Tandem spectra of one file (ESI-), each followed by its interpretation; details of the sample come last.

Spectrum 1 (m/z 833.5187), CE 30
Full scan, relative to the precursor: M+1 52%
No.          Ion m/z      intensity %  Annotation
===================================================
1            78.959       25           O3P-
2            152.996      27           C3H6O5P-
3            223.001      15           C6H8O7P-
4            241.012      54           C6H10O8P-
5            255.233      100          C16H31O2-
6            279.233      96           C18H31O2-
7            297.040      7            C16H9O6-
8            391.225      15           C19H36O6P-
9            553.276      11
10           833.519      71           precursor
Best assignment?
PI 16:0_18:2, C43H79O13P, [M-H]-; phosphatidylinositol by its class-specific fragments. It comes off at 14.8 min.

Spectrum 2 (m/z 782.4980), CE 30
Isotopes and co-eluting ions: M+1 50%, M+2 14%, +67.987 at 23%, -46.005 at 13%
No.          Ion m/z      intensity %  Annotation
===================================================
1            78.959       19           O3P-
2            152.996      35           C3H6O5P-
3            255.233      100          C16H31O2-
4            303.234      20
5            391.224      10           C19H36O6P-
6            409.238      6            C26H33O4-
7            438.360      5            C26H48NO4-
8            643.114      6
9            695.463      19
10           755.444      6
Best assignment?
[M-H]- of PS 16:0_20:4, C42H74NO10P (rule-based lipid annotation). Chain lengths come from the fragments; sn-positions and double-bond positions are open. It comes off at 14.8 min.

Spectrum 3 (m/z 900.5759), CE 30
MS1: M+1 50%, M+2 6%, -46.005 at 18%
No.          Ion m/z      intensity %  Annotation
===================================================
1            168.043      7            C4H11NO4P-
2            181.113      7
3            283.242      28           C21H31-
4            305.248      100          C20H33O2-
5            327.234      55           C22H31O2-
6            530.327      10           C34H44NO4-
7            562.058      6
8            723.099      6
9            785.891      6
10           840.551      28
Best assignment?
phosphatidylcholine; PC 20:3_22:6; C50H82NO8P; [M+HCOO]-. It comes off at 14.9 min.

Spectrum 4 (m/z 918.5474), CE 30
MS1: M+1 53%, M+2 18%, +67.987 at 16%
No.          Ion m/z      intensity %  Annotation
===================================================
1            112.986      100          C2H2NaO4-
2            279.234      4
3            303.233      4
Annotation?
Ion formula C48H82NNaO12P-; adduct and structure open. Another ion of the same compound would help confirm this. (p = 0.96). It comes off at 14.9 min.

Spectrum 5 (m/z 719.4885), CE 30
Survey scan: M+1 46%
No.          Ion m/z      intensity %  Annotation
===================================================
1            58.919       10
2            129.863      12
3            152.995      20           C3H6O5P-
4            227.202      57           C14H27O2-
5            253.217      64           C16H29O2-
6            281.248      100          C18H33O2-
7            354.842      14
8            512.243      15
9            719.488      29           precursor
What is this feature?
Head-group and chain ions give phosphatidylglycerol (or its isomer BMP): PG 14:0_18:1, C38H73O10P, [M-H]-. It comes off at 14.9 min.

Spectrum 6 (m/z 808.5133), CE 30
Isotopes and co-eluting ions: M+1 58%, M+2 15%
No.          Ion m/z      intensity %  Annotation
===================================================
1            78.959       23           O3P-
2            152.996      52           C3H6O5P-
3            255.234      3
4            281.249      100          C18H33O2-
5            303.233      19           C20H31O2-
6            417.241      17           C21H38O6P-
7            435.251      6            C21H40O7P-
8            439.222      2
9            721.483      18
10           808.515      2            precursor
Best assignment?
Level 3: PS 18:1_20:4 | C44H76NO10P | [M-H]-. Chain lengths come from the fragments; sn-positions and double-bond positions are open. It comes off at 14.9 min.

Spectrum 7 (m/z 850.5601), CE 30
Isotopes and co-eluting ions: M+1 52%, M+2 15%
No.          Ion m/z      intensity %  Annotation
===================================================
1            78.959       4            O3P-
2            168.043      5            C4H11NO4P-
3            224.070      4            C7H15NO5P-
4            259.244      10           C19H31-
5            279.233      75           C18H31O2-
6            279.264      2
7            303.233      100          C20H31O2-
8            504.311      6            C25H47NO7P-
9            790.537      33           C45H77NO8P-
Identity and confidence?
Lipid: PC 18:2_20:4 (C46H80NO8P, [M+HCOO]-). It comes off at 15.0 min.

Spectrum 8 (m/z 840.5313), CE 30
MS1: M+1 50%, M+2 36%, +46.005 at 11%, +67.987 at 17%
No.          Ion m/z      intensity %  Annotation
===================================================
1            52.919       3
2            56.965       3
3            59.013       3
4            78.959       5
5            279.233      67           C18H31O2-
6            303.233      100          C20H31O2-
7            504.316      4
8            790.538      26
What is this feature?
[M+Cl]- of PC 38:6, C46H80NO8P. (p = 0.93). It comes off at 15.0 min.

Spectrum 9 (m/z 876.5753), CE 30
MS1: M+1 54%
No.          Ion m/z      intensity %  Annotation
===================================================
1            78.959       5            O3P-
2            168.043      7            C4H11NO4P-
3            224.069      5            C7H15NO5P-
4            279.233      78           C18H31O2-
5            280.237      3
6            285.258      6            C21H33-
7            329.249      100          C22H33O2-
8            330.253      3
9            504.308      6
10           816.555      30           C47H79NO8P-
What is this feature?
PC 18:2_22:5, C48H82NO8P, [M+HCOO]-; phosphatidylcholine by its class-specific fragments. Chain lengths come from the fragments; sn-positions and double-bond positions are open. It comes off at 15.0 min.

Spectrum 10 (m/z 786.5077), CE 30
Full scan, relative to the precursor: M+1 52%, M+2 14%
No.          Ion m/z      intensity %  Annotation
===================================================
1            59.013       7            C2H3O2-
2            78.959       10           O3P-
3            140.012      15           C2H7NO4P-
4            196.038      10           C5H11NO5P-
5            229.196      6            C17H25-
6            279.233      100          C18H31O2-
7            283.243      32           C21H31-
8            327.233      62           C22H31O2-
9            476.278      10           C23H43NO7P-
10           786.508      18           precursor
What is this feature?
Lipid: PE 18:2_22:6 (C45H74NO8P, [M-H]-). It comes off at 15.0 min.

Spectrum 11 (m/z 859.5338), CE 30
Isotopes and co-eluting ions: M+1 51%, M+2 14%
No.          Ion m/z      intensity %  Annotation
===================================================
1            78.959       24           O3P-
2            96.970       9            H2O4P-
3            152.996      23           C3H6O5P-
4            223.002      12           C6H8O7P-
5            241.012      52           C6H10O8P-
6            279.233      83           C18H31O2-
7            281.249      100          C18H33O2-
8            417.241      15           C21H38O6P-
9            579.295      12           C27H48O11P-
10           859.535      55           precursor
What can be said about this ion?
PI 18:1_18:2, C45H81O13P, [M-H]-; phosphatidylinositol by its class-specific fragments. It comes off at 15.0 min.

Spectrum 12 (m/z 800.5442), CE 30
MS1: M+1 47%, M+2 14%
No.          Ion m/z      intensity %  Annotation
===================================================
1            78.959       3
2            168.043      4
3            253.217      42           C16H29O2-
4            279.233      100          C18H31O2-
5            478.293      4
6            740.525      25           C41H75NO8P-
Identity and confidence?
Level 3: PC 16:1_18:2 | C42H78NO8P | [M+HCOO]-. Chain lengths come from the fragments; sn-positions and double-bond positions are open. It comes off at 15.1 min.

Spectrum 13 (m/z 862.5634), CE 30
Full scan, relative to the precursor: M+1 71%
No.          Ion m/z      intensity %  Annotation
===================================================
1            75.919       14
2            146.897      14
3            224.069      18           C7H15NO5P-
4            267.233      100          C17H31O2-
5            279.233      16           C18H31O2-
6            283.243      20           C21H31-
7            327.233      79           C22H31O2-
8            455.659      18
9            470.943      17
10           802.547      20
Annotation?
Ion C48H81NO10P-, likely [M+HCOO]- of C47H80NO8P; structure open. Likely class: Glycerophospholipids. (p = 0.93). It comes off at 15.1 min.

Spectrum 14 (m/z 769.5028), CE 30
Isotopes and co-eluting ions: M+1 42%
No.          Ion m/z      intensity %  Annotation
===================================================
1            78.959       5            O3P-
2            152.996      15           C3H6O5P-
3            171.007      4
4            255.233      76           C16H31O2-
5            259.243      13           C19H31-
6            303.233      100          C20H31O2-
7            414.779      3
8            483.276      4
9            698.966      4
10           769.499      39           precursor
What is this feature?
[M-H]- of PG 16:0_20:4, C42H75O10P (rule-based lipid annotation). It comes off at 15.1 min.

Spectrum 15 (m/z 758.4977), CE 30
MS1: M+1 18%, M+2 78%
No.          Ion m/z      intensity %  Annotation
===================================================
1            78.959       16           O3P-
2            139.922      9
3            152.996      39           C3H6O5P-
4            198.770      10
5            236.113      9            C9H18NO6-
6            255.233      100          C16H31O2-
7            279.232      36
8            390.873      9
9            391.225      9            C19H36O6P-
10           671.458      39
What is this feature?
Ion C40H73NO10P-, likely [M-H]- of C40H74NO10P; structure open. Likely class: Glycerophospholipids. (p = 0.96). It comes off at 15.1 min.

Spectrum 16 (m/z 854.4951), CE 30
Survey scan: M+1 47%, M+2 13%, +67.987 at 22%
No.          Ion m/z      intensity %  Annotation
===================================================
1            59.013       7            C2H3O2-
2            78.959       11           O3P-
3            140.012      15
4            196.038      12
5            229.195      6            C17H25-
6            279.233      100          C18H31O2-
7            283.243      31           C21H31-
8            327.233      66           C22H31O2-
9            476.277      10
10           786.509      44           C45H73NO8P-
Best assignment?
[M-H+HCOONa]- of PE 40:8, C45H74NO8P. Another ion of the same compound would help confirm this. (p = 0.91). It comes off at 15.1 min.

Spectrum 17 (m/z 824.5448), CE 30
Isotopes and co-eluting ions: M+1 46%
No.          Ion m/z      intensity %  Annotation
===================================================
1            78.959       7            O3P-
2            168.044      5            C4H11NO4P-
3            178.975      6            C4H4O6P-
4            224.070      5            C7H15NO5P-
5            255.233      100          C16H31O2-
6            257.228      29           C19H29-
7            301.217      98           C20H29O2-
8            303.233      22           C20H31O2-
9            480.311      8            C23H47NO7P-
10           764.525      59           C43H75NO8P-
What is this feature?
PC 16:0_20:5, C44H78NO8P, [M+HCOO]-; phosphatidylcholine by its class-specific fragments. It comes off at 15.1 min.

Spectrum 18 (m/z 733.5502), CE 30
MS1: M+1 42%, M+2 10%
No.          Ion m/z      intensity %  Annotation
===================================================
1            78.959       53           O3P-
2            168.043      62           C4H11NO4P-
3            673.529      100          C37H74N2O6P-
Best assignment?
Fragments are those of a sphingomyelin. Mass fits SM 33:1;O2, C38H77N2O6P, as [M+HCOO]-. It comes off at 15.2 min.

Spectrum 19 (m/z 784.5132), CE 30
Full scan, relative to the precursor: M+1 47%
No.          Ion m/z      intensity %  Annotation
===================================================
1            58.927       6
2            78.959       33           O3P-
3            97.092       6
4            103.960      6
5            149.879      7
6            152.996      53           C3H6O5P-
7            279.232      58           C18H31O2-
8            281.248      100          C18H33O2-
9            417.241      13           C21H38O6P-
10           697.480      25           C39H70O8P-
Best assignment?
Head-group and chain ions give phosphatidylserine: PS 18:1_18:2, C42H76NO10P, [M-H]-. Chain lengths come from the fragments; sn-positions and double-bond positions are open. It comes off at 15.3 min.

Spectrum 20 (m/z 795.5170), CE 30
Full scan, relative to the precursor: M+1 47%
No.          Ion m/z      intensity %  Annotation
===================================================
1            78.959       16           O3P-
2            255.233      100          C16H31O2-
3            281.250      23
4            303.233      67           C20H31O2-
5            329.248      95           C22H33O2-
6            795.506      78
What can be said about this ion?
Tentative composition C44H76O10P-. It comes off at 15.3 min.

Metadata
Mass spectrometer: Thermo Q Exactive Orbitrap
Study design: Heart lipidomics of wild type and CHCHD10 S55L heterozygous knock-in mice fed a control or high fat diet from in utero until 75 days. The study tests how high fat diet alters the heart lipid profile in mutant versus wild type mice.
Sample metadata: run type: pooled QC; method: negative mode; chromatography: Reversed phase; Imtakt Cadenza CD-C18 (150 x 2.1mm, 3um); treatment: High Fat Diet; material: Heart
Title: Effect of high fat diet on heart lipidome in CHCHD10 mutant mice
